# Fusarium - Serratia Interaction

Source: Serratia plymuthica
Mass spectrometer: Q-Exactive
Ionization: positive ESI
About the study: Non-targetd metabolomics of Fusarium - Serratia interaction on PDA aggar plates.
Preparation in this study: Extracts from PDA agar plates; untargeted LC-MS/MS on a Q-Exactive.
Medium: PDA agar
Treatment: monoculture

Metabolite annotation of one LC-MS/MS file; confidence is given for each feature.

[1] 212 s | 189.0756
strong (>30%): 189.076 [C8H13O5+ (precursor)] 171.065 [C8H11O4+ loss of H2O] 143.070 [C7H11O3+ loss of CH2O2] 139.039 [C7H7O3+ loss of CH6O2] 129.055 [C6H9O3+ loss of C2H4O2] 119.034 [C4H7O4+ loss of C4H6O] 111.044 [C6H7O2+ loss of C2H6O3] 101.060 [C5H9O2+ loss of C3H4O3] 101.023 [C4H5O3+ loss of C4H8O2]
medium (5-30%): 133.050 [C5H9O4+ loss of C3H4O] 127.039 [C6H7O3+ loss of C2H6O2] 125.059 [C7H9O2+ loss of CH2O2 + H2O] 115.039 [C5H7O3+ loss of C3H6O2] 97.028 [C5H5O2+ loss of C3H8O3] 95.049 [C6H7O+ loss of C2H6O4] 93.034 [C6H5O+ loss of C2H8O4] 87.044 [C4H7O2+] 83.049 [C5H7O+]
Composition C8H13O5+; not identified further.

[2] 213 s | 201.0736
strong (>30%): 201.074 [C7H14NaO5+ (precursor)] 183.063 [C7H12NaO4+ loss of H2O] 180.054 171.049 143.070 [C7H11O3+ loss of H3NaO2] 141.091 129.055 [C6H9O3+ loss of CH5NaO2] 111.044 [C6H7O2+ loss of CH7NaO3] 101.060 [C5H9O2+] 83.049 [C5H7O+]
medium (5-30%): 199.028 185.012 159.033 144.074 141.022 127.040 [C6H7O3+ loss of CH7NaO2] 118.028 81.034 [C5H5O+]
C7H14NaO5+; most likely C7H14O5 as [M+Na]+. No structure assigned.

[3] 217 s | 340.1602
strong (>30%): 255.086 [C12H15O6+ loss of CH11NO3] 143.070 [C7H11O3+] 129.055 [C6H9O3+] 111.044 [C6H7O2+]
medium (5-30%): 273.097 [C12H17O7+ loss of CH9NO2] 145.050 [C6H9O4+] 128.071 127.039 [C6H7O3+] 109.028 [C6H5O2+] 97.028 [C5H5O2+] 85.028 [C4H5O2+] 83.049 [C5H7O+]
weak (<5%): 213.076 [C10H13O5+] 101.060 [C5H9O2+]
C13H26NO9+; most likely C13H22O9 as [M+NH4]+. No structure assigned.

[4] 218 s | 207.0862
strong (>30%): 129.055 [C6H9O3+ loss of C2H6O3]
medium (5-30%): 189.075 [C8H13O5+ loss of H2O] 171.065 [C8H11O4+ loss of 2 H2O] 157.050 [C7H9O4+ loss of CH6O2] 139.039 [C7H7O3+ loss of CH8O3] 125.023 [C6H5O3+ loss of C2H10O3] 115.039 [C5H7O3+ loss of C3H8O3] 111.044 [C6H7O2+ loss of C2H8O4] 97.028 [C5H5O2+]
weak (<5%): 175.060 [C7H11O5+ loss of CH4O] 87.044 [C4H7O2+]
Composition C8H15O6+; not identified further.

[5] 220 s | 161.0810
strong (>30%): 143.070 [C7H11O3+ loss of H2O] 129.055 [C6H9O3+ loss of CH4O] 111.044 [C6H7O2+ loss of CH6O2] 101.060 [C5H9O2+ loss of C2H4O2] 83.049 [C5H7O+ loss of C2H6O3]
medium (5-30%): 127.033 118.028 87.044 [C4H7O2+ loss of C3H6O2]
weak (<5%): 87.063
C7H13O4+; most likely C7H12O4 as [M+H]+. No structure assigned.
Candidates for C7H12O4 [M+H]+, with the chance of each: Methyl hexanedioate, COC(=O)CCCCC(=O)O (0.20); pimelic acid, O=C(O)CCCCCC(=O)O (0.05); none of these (0.75)

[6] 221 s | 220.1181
strong (>30%): 185.081 [C9H13O4+ loss of H2O + NH3] 143.070 [C7H11O3+ loss of C2H7NO2]
medium (5-30%): 203.091 [C9H15O5+ loss of NH3] 129.055 [C6H9O3+ loss of C3H9NO2] 111.044 [C6H7O2+] 101.060 [C5H9O2+]
Composition C9H18NO5+; not identified further.

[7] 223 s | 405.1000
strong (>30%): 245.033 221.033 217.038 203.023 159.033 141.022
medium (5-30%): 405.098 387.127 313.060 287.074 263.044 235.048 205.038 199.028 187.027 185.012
Not annotated.

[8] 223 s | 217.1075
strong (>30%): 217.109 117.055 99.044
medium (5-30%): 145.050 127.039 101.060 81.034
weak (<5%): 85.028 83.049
Not annotated.

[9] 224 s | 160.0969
strong (>30%): 114.091 86.060 [C4H8NO+ loss of C3H6O2]
medium (5-30%): 131.974 118.086 [C5H12NO2+ loss of C2H2O] 113.964 101.060 [C5H9O2+ loss of C2H5NO]
weak (<5%): 90.948
Formula C7H13NO3, ion [M+H]+. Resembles C2:0 N-Acyl 5-aminovaleric acid (CC(=O)NCCCCC(=O)O) but not peak for peak; possibly an isomer. Compound class: Lipids and lipid-like molecules / Fatty Acyls.

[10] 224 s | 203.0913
strong (>30%): 185.081 [C9H13O4+ loss of H2O] 143.070 [C7H11O3+ loss of C2H4O2] 129.055 [C6H9O3+ loss of C3H6O2]
medium (5-30%): 111.044 [C6H7O2+ loss of C3H8O3] 101.060 [C5H9O2+] 87.044 [C4H7O2+] 83.049 [C5H7O+]
weak (<5%): 113.060 [C6H9O2+ loss of C3H6O3]
Composition C9H15O5+; not identified further.

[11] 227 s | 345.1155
strong (>30%): 345.116 [C13H22NaO9+ (precursor)]
medium (5-30%): 327.105 [C13H20NaO8+ loss of H2O] 313.089 [C12H18NaO8+ loss of CH4O] 185.042 [C6H10NaO5+] 183.063 [C7H12NaO4+]
weak (<5%): 317.880 255.083 [C10H16NaO6+ loss of C3H6O3] 241.069 [C9H14NaO6+] 203.051 199.058 [C7H12NaO5+] 169.048 [C6H10NaO4+]
C13H22NaO9+; most likely C13H22O9 as [M+Na]+. No structure assigned.

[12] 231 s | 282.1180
strong (>30%): 247.081 [C10H15O7+ loss of H2O + NH3] 229.071 [C10H13O6+ loss of 2 H2O + NH3] 219.087 [C9H15O6+ loss of CH5NO2] 185.081 [C9H13O4+ loss of CH7NO4] 129.018 [C5H5O4+] 113.023 [C5H5O3+]
medium (5-30%): 282.118 [C10H20NO8+ (precursor)] 193.034 [C6H9O7+ loss of C4H11NO] 191.091 [C8H15O5+ loss of C2H5NO3] 182.079 175.024 159.065 [C7H11O4+] 157.013 147.029 [C5H7O5+] 119.034 [C4H7O4+] 101.060 [C5H9O2+] 85.029 [C4H5O2+]
weak (<5%): 155.070 [C8H11O3+]
C10H20NO8+; most likely C10H16O8 as [M+NH4]+. No structure assigned.

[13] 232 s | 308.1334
strong (>30%): 195.113 138.055 129.055 [C6H9O3+] 127.039 [C6H7O3+]
medium (5-30%): 290.160 273.097 [C12H17O7+ loss of H2O + NH3] 272.149 255.086 [C12H15O6+ loss of 2 H2O + NH3] 168.066 [C8H10NO3+] 167.118 145.049 [C6H9O4+] 144.065 126.055 117.055 [C5H9O3+] 111.044 [C6H7O2+] 99.044 [C5H7O2+] 97.028 [C5H5O2+] 86.097
Composition C12H22NO8+; not identified further.

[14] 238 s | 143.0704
strong (>30%): 143.070 [C7H11O3+ (precursor)] 111.044 [C6H7O2+ loss of CH4O] 83.049 [C5H7O+ loss of C2H4O2] 79.018 [C5H3O+ loss of C2H8O2]
medium (5-30%): 120.024 101.060 [C5H9O2+ loss of C2H2O] 88.023
weak (<5%): 111.008
Composition C7H11O3+; not identified further.

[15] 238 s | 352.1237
strong (>30%): 317.087 [C13H17O9+ loss of H2O + NH3] 171.029 [C7H7O5+] 129.055 [C6H9O3+]
medium (5-30%): 299.076 [C13H15O8+ loss of 2 H2O + NH3] 243.087 [C11H15O6+] 229.071 [C10H13O6+] 199.060 [C9H11O5+] 189.039 [C7H9O6+] 183.065 [C9H11O4+] 143.034 [C6H7O4+] 129.018 [C5H5O4+] 111.044 [C6H7O2+] 111.008 [C5H3O3+]
weak (<5%): 127.039 [C6H7O3+] 83.049 [C5H7O+]
Composition C13H22NO10+; not identified further.

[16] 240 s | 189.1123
strong (>30%): 117.055 [C5H9O3+ loss of C4H8O] 99.044 [C5H7O2+ loss of C4H10O2]
medium (5-30%): 171.102 [C9H15O3+ loss of H2O] 171.066 147.063 101.060 [C5H9O2+ loss of C4H8O2] 97.028 [C5H5O2+ loss of C4H12O2]
Composition C9H17O4+; not identified further.

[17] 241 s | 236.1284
strong (>30%): 190.123 [C12H16NO+ loss of CH2O2]
medium (5-30%): 236.128 [C13H18NO3+ (precursor)] 201.112 172.112 [C12H14N+ loss of CH2O2 + H2O] 159.065 158.117 119.073 [C8H9N+•]
C13H18NO3+; most likely C13H17NO3 as [M+H]+. No structure assigned. Class: Carboxylic acids and derivatives.
Candidates for C13H17NO3 [M+H]+, with the chance of each: CC(=O)C(C)NC(Cc1ccccc1)C(=O)O (in silico) (0.19); none of these (0.81)

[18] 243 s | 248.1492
strong (>30%): 213.076 212.128 [C11H18NO3+ loss of 2 H2O] 152.107 [C9H14NO+ loss of C2H8O4] 129.054 [C6H9O3+] 85.028 [C4H5O2+]
medium (5-30%): 220.108 184.097 [C9H14NO3+ loss of C2H8O2] 170.118 [C9H16NO2+ loss of C2H6O3] 160.087 156.066 153.055 [C8H9O3+ loss of C3H13NO2] 142.050 128.071 [C6H10NO2+] 124.112 [C8H14N+] 117.055 [C5H9O3+] 111.044 [C6H7O2+] 102.055 [C4H8NO2+] 96.044 [C5H6NO+]
C11H22NO5+; most likely C11H21NO5 as [M+H]+. No structure assigned.

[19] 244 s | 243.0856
strong (>30%): 243.085 [C11H15O6+ (precursor)] 129.055 [C6H9O3+] 127.039 [C6H7O3+] 111.044 [C6H7O2+] 99.044 [C5H7O2+]
medium (5-30%): 225.075 [C11H13O5+ loss of H2O] 183.077 183.063 179.070 [C10H11O3+ loss of CH2O2 + H2O] 141.066 137.059 [C8H9O2+] 117.055 [C5H9O3+] 115.039 [C5H7O3+] 97.028 [C5H5O2+] 95.013 [C5H3O2+] 83.049 [C5H7O+]
weak (<5%): 155.070 [C8H11O3+ loss of C3H4O3] 113.059 [C6H9O2+]
Ion formula probably C11H15O6+.

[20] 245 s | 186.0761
strong (>30%): 186.076 [C8H12NO4+ (precursor)] 126.055 [C6H8NO2+ loss of C2H4O2]
medium (5-30%): 158.081 140.071 [C7H10NO2+ loss of CH2O2] 116.071 [C5H10NO2+ loss of C3H2O2] 98.060 [C5H8NO+ loss of C3H4O3]
weak (<5%): 112.076 [C6H10NO+ loss of C2H2O3]
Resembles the [M+H]+ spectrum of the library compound (CCNC(CCCC(=O)O)C(=O)O, m/z 190.1074); the precursor differs by -H4. Formula C8H11NO4, [M+H]+. Most simply four fewer hydrogens (two more double bonds or rings), position undetermined. The link is tentative.
